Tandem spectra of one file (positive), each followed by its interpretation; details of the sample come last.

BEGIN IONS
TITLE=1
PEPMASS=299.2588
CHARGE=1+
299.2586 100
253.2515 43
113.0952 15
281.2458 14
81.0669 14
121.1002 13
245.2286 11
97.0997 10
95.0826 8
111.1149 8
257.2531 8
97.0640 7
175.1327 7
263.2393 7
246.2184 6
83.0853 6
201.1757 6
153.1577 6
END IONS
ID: Fragments: 281.2458 C18H33O2+, 253.2515 C17H33O+, 121.1002 C9H13+, 113.0952 C7H13O+, 97.0997 C7H13+, 97.0640 C6H9O+. Composition C18H35O3+; not identified further. (p = 0.97). Observed at 336 s.

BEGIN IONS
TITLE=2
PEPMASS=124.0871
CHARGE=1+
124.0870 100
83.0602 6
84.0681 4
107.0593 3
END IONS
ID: Fragments: 107.0593 C6H7N2+, 83.0602 C4H7N2+. Composition C6H10N3+; not identified further. (p = 1.00). Observed at 585 s.

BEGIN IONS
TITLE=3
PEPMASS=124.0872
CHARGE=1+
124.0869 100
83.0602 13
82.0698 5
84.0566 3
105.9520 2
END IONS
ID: Composition C6H10N3+; not identified further. (p = 1.00). Observed at 533 s.

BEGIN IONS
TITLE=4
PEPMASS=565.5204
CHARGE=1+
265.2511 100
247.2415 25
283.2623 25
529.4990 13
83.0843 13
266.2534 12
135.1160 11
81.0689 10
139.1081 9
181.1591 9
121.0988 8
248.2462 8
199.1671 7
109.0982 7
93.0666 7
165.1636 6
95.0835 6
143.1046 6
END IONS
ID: Assigned ions: 283.2623 C18H35O2+, 265.2511 C18H33O+, 247.2415 C18H31+, 83.0843 C6H11+. Composition C36H69O4+; not identified further. Likely class: Fatty Acyls. (p = 1.00). Observed at 421 s.

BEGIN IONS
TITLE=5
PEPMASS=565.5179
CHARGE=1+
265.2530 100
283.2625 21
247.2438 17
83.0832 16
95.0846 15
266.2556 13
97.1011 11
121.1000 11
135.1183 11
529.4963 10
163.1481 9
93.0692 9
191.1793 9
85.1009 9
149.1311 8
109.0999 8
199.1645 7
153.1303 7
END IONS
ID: Fragment formulas: 529.4963 C36H65O2+, 283.2625 C18H35O2+, 265.2530 C18H33O+, 121.1000 C9H13+, 97.1011 C7H13+, 95.0846 C7H11+. Composition C36H69O4+; not identified further. Likely class: Fatty Acyls. (p = 1.00). Observed at 421 s.

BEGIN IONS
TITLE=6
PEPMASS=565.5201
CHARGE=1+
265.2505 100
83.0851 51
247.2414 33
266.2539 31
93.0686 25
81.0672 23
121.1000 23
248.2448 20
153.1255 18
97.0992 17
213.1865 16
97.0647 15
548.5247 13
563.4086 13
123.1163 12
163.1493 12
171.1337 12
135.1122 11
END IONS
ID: Main product ions: 265.2505 C18H33O+, 247.2414 C18H31+, 93.0686 C7H9+, 83.0851 C6H11+. Composition C36H69O4+; not identified further. (p = 0.95). Observed at 423 s.

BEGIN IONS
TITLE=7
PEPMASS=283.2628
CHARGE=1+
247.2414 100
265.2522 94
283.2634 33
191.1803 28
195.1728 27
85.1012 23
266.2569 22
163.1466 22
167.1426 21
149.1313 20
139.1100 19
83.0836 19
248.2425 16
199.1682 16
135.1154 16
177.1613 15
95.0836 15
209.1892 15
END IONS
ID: Composition C18H35O2+; not identified further. Possibly formed in the source. (p = 1.00). Observed at 420 s.

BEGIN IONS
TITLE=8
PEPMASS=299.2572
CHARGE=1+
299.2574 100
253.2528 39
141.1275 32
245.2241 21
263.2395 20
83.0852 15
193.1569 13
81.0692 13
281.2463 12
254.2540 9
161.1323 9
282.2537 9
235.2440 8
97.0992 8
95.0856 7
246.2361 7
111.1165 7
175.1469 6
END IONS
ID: Peaks explained: 253.2528 C17H33O+, 245.2241 C18H29+, 141.1275 C9H17O+, 83.0852 C6H11+. Composition C18H35O3+; not identified further. (p = 1.00). Observed at 340 s.

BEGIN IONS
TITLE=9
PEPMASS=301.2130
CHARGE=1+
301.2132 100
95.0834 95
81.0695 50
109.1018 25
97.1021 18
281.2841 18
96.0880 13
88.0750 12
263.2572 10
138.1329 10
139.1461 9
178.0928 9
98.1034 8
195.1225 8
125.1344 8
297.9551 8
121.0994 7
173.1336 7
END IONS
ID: Composition C18H30NaO2+; not identified further. This ion alone may not settle the call. (p = 0.97). Observed at 365 s.

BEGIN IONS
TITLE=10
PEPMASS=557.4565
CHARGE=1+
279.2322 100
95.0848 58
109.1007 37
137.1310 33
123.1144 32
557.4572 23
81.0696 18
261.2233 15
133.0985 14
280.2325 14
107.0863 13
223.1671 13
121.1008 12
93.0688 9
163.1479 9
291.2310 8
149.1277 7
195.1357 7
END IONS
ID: Composition C36H61O4+; not identified further. Likely class: Fatty Acyls. (p = 1.00). Observed at 363 s.

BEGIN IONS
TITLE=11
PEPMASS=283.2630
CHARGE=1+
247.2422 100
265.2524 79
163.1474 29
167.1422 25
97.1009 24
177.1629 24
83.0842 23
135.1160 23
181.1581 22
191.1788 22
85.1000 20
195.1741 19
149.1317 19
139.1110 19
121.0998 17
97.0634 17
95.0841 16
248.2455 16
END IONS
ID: Peaks explained: 265.2524 C18H33O+, 247.2422 C18H31+, 167.1422 C11H19O+, 97.1009 C7H13+. Composition C18H35O2+; not identified further. (p = 1.00). Observed at 329 s.

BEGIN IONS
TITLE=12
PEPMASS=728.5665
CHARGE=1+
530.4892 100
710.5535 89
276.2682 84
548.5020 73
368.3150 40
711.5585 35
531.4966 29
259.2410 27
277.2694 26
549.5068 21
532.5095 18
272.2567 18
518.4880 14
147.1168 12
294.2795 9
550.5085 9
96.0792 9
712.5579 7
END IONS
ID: Peaks explained: 710.5535 C41H76NO8+, 548.5020 C35H66NO3+, 530.4892 C35H64NO2+, 276.2682 C19H34N+. Lipid HexCer 35:2;O3 (C41H77NO9, [M+H]+); chains and positions are not fixed. (p = 0.94). Observed at 499 s.

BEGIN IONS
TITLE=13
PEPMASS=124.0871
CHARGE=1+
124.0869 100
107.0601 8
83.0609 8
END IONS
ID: Fragments: 107.0601 C6H7N2+, 83.0609 C4H7N2+. Composition C6H10N3+; not identified further. (p = 1.00). Observed at 594 s.

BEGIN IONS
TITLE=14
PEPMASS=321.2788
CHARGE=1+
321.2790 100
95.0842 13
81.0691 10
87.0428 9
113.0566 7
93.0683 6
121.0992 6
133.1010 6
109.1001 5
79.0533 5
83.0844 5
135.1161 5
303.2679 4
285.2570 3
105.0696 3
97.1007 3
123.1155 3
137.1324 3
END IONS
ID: Peaks explained: 95.0842 C7H11+, 87.0428 C4H7O2+, 81.0691 C6H9+. Composition C21H37O2+; not identified further. (p = 1.00). Observed at 353 s.

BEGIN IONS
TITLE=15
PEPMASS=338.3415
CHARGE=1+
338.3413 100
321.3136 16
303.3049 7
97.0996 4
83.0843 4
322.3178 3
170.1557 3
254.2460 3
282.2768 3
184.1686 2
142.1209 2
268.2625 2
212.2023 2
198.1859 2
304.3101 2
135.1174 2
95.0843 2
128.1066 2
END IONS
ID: Main product ions: 321.3136 C22H41O+, 303.3049 C22H39+, 282.2768 C18H36NO+, 254.2460 C16H32NO+, 97.0996 C7H13+, 83.0843 C6H11+. C22H44NO+; most likely C22H43NO as [M+H]+. No structure assigned. Likely class: Fatty Acyls. (p = 0.96). Observed at 472 s.

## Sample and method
Organism: Homo sapiens
Instrument: maXis
Study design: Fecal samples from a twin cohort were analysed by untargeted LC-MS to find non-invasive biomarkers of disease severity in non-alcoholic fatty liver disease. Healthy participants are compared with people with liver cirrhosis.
Material: feces
Clinical group: healthy
Method: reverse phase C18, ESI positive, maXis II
Extract: methanol-water (1:1)
Dataset: twin study
Accession: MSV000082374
